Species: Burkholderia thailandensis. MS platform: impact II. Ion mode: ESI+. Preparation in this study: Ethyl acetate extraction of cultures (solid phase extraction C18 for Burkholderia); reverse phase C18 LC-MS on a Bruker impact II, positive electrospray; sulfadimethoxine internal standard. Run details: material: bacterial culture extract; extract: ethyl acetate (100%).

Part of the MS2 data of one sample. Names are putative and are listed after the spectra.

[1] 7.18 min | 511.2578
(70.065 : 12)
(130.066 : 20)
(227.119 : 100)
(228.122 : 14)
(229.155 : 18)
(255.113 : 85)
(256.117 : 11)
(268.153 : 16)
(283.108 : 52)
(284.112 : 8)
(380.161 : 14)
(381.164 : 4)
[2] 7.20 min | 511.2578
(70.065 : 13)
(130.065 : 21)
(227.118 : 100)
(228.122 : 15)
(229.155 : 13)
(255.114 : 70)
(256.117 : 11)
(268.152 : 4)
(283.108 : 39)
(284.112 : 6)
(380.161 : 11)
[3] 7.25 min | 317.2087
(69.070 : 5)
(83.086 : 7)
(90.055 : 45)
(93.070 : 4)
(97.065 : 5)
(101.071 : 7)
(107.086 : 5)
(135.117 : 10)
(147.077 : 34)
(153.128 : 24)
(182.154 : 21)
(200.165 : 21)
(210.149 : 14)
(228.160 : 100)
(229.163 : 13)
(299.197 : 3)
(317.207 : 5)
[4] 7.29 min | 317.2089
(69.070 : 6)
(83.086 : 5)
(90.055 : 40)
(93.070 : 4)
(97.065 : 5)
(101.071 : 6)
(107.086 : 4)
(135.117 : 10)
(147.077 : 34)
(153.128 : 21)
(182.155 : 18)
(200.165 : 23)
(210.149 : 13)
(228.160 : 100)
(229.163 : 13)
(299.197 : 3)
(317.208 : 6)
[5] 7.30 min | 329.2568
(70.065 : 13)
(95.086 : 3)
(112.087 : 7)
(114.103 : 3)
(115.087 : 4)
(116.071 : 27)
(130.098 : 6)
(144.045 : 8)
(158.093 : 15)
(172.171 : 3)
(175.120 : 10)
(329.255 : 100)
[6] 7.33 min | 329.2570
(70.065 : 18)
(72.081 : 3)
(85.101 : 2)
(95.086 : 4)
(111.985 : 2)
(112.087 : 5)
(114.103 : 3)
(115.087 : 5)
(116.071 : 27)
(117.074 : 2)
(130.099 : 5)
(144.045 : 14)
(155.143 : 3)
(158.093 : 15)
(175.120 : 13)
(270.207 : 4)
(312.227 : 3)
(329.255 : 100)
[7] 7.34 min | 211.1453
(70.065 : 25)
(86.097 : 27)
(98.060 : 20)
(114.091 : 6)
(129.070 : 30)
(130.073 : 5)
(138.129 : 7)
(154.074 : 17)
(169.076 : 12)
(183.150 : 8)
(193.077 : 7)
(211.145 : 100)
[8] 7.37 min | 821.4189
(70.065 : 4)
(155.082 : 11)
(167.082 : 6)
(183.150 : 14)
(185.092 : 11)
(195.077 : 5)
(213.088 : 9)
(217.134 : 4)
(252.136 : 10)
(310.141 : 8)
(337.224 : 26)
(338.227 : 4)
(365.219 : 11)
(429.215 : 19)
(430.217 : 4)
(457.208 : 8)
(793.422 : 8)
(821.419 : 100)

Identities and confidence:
1 (511.2578): C27H35N4O6+; most likely C27H34N4O6 as [M+H]+. No structure assigned. (p = 0.96).
Fragment ions: m/z 70.065 C4H8N+; m/z 130.066 C9H8N+; m/z 227.119 C14H15N2O+; m/z 229.155 C11H21N2O3+; m/z 255.113 C15H15N2O2+; m/z 283.108 C16H15N2O3+; m/z 380.161 C21H22N3O4+
2 (511.2578): C27H35N4O6+; most likely C27H34N4O6 as [M+H]+. No structure assigned.
Fragment ions: m/z 70.065 C4H8N+; m/z 130.065 C9H8N+; m/z 227.118 C14H15N2O+; m/z 229.155 C11H21N2O3+; m/z 255.114 C15H15N2O2+; m/z 283.108 C16H15N2O3+; m/z 380.161 C21H22N3O4+
3 (317.2087): C15H29N2O5+; most likely C15H28N2O5 as [M+H]+. No structure assigned. Likely class: Carboxylic acids and derivatives.
Fragment ions: m/z 69.070 C5H9+; m/z 83.086 C6H11+; m/z 90.055 C3H8NO2+; m/z 93.070 C7H9+; m/z 97.065 C6H9O+; m/z 101.071 C4H9N2O+; m/z 107.086 C8H11+; m/z 135.117 C10H15+; m/z 147.077 C5H11N2O3+; m/z 153.128 C10H17O+; m/z 182.154 C11H20NO+; m/z 200.165 C11H22NO2+; m/z 210.149 C12H20NO2+; m/z 228.160 C12H22NO3+ loss of C3H7NO2; m/z 317.207 C15H29N2O5+ (precursor)
Candidates for C15H28N2O5 [M+H]+, with the chance of each: CCCCCCCC(O)CC(=O)NCC(=O)NC(C)C(=O)O (in silico) 21%; something else 79%
4 (317.2089): C15H29N2O5+; most likely C15H28N2O5 as [M+H]+. No structure assigned. Likely class: Carboxylic acids and derivatives. (p = 1.00).
Fragment ions: m/z 69.070 C5H9+; m/z 83.086 C6H11+; m/z 90.055 C3H8NO2+; m/z 93.070 C7H9+; m/z 97.065 C6H9O+; m/z 101.071 C4H9N2O+; m/z 135.117 C10H15+; m/z 147.077 C5H11N2O3+; m/z 153.128 C10H17O+; m/z 182.155 C11H20NO+; m/z 200.165 C11H22NO2+; m/z 210.149 C12H20NO2+; m/z 228.160 C12H22NO3+ loss of C3H7NO2; m/z 317.208 C15H29N2O5+ (precursor)
Candidates for C15H28N2O5 [M+H]+, with the chance of each: CCCCCCCC(O)CC(=O)NCC(=O)NC(C)C(=O)O (in silico) 21%; something else 79%
5 (329.2568): C16H33N4O3+; most likely C16H32N4O3 as [M+H]+. No structure assigned. Likely class: Carboxylic acids and derivatives.
Fragment ions: m/z 70.065 C4H8N+; m/z 95.086 C7H11+; m/z 112.087 C5H10N3+; m/z 114.103 C5H12N3+; m/z 115.087 C5H11N2O+; m/z 116.071 C5H10NO2+; m/z 130.098 C5H12N3O+; m/z 144.045 C9H6NO+; m/z 158.093 C6H12N3O2+; m/z 172.171 C10H22NO+; m/z 329.255 C16H33N4O3+ (precursor)
6 (329.2570): C16H33N4O3+; most likely C16H32N4O3 as [M+H]+. No structure assigned. Likely class: Carboxylic acids and derivatives.
Fragment ions: m/z 70.065 C4H8N+; m/z 72.081 C4H10N+; m/z 85.101 C6H13+; m/z 95.086 C7H11+; m/z 112.087 C5H10N3+; m/z 114.103 C5H12N3+; m/z 115.087 C5H11N2O+; m/z 116.071 C5H10NO2+; m/z 144.045 C9H6NO+; m/z 155.143 C10H19O+; m/z 158.093 C6H12N3O2+; m/z 175.120 C6H15N4O2+; m/z 270.207 C15H28NO3+ loss of CH5N3; m/z 312.227 C16H30N3O3+ loss of NH3; m/z 329.255 C16H33N4O3+ (precursor)
Candidates for C16H32N4O3 [M+H]+, with the chance of each: C10:0 N-Acyl Arginine, CCCCCCCCCC(=O)NC(CCCNC(=N)N)C(=O)O (in silico) 13%; something else 87%
7 (211.1453): [M+H]+ of C11H18N2O2: Cyclo(proline-leucine), CC(C)CC1NC(=O)C2CCCN2C1=O, or an isomer much like it. Likely class: Carboxylic acids and derivatives. (p = 0.96).
Fragment ions: m/z 70.065 C4H8N+; m/z 86.097 C5H12N+; m/z 98.060 C5H8NO+; m/z 114.091 C6H12NO+ loss of C5H7NO; m/z 129.070 C10H9+ loss of CH10N2O2; m/z 138.129 C9H16N+ loss of C2H3NO2; m/z 183.150 C10H19N2O+ loss of CO; m/z 211.145 C11H19N2O2+ (precursor)
Candidates for C11H18N2O2 [M+H]+, with the chance of each: Cyclo(proline-leucine), CC(C)CC1NC(=O)C2CCCN2C1=O 96%; something else 4%
8 (821.4189): C41H57N8O10+; most likely C41H56N8O10 as [M+H]+. No structure assigned. Likely class: Carboxylic acids and derivatives.
Fragment ions: m/z 70.065 C4H8N+; m/z 155.082 C7H11N2O2+; m/z 167.082 C8H11N2O2+; m/z 183.150 C10H19N2O+; m/z 185.092 C8H13N2O3+; m/z 195.077 C9H11N2O3+; m/z 217.134 C13H17N2O+; m/z 252.136 C12H18N3O3+; m/z 793.422 C40H57N8O9+ loss of CO; m/z 821.419 C41H57N8O10+ (precursor)
